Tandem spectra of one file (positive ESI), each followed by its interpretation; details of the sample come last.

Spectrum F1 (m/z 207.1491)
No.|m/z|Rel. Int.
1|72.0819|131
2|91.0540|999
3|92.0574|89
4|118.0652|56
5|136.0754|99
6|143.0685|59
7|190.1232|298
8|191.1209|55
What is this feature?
Assigned ions: 190.1232 C12H16NO+, 91.0540 C7H7+. Likely formula C12H18N2O ([M+H]+, ion C12H19N2O+). Observed at 62 s.
Possible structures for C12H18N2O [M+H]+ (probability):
- N-(4-aminobutyl)-2-phenylacetamide, NCCCCNC(=O)Cc1ccccc1 (in silico): 21%
- something else: 79%

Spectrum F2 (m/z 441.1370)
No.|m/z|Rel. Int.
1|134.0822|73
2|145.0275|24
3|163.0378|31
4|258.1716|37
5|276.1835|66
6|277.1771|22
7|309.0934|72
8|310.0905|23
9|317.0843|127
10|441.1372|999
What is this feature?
Peaks explained: 317.0843 C11H18NaO9+, 309.0934 C13H18NaO7+, 145.0275 C9H5O2+. Likely formula C18H26O11 ([M+Na]+, ion C18H26NaO11+). Observed at 177 s.

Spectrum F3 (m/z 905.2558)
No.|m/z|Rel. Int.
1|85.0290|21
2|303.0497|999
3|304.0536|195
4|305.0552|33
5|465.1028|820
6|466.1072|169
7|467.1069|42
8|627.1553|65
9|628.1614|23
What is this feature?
Assigned ions: 627.1553 C27H31O17+, 465.1028 C21H21O12+, 303.0497 C15H11O7+. Likely formula C38H48O25 ([M+H]+, ion C38H49O25+). Likely class: Flavonoids. Observed at 182 s.

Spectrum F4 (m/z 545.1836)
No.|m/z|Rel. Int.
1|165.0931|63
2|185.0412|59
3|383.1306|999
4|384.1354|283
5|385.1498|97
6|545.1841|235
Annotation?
Assigned ions: 385.1498 C18H25O9+, 383.1306 C16H24NaO9+, 185.0412 C6H10NaO5+. Likely formula C22H34O14 ([M+Na]+, ion C22H34NaO14+). Observed at 197 s.

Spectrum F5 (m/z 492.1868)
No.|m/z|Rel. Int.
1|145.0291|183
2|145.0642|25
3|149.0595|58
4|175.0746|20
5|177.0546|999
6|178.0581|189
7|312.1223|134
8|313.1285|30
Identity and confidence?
Peaks explained: 312.1223 C18H18NO4+, 177.0546 C10H9O3+, 149.0595 C9H9O2+, 145.0291 C9H5O2+. Likely formula C24H29NO10 ([M+H]+, ion C24H30NO10+). Observed at 197 s.

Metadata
Source given for the study: food metagenome
Acquired on: maXis
Sample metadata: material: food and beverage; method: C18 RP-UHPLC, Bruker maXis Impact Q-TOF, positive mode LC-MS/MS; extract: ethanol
Dataset: Global Foodomics dataset 3500
Accession: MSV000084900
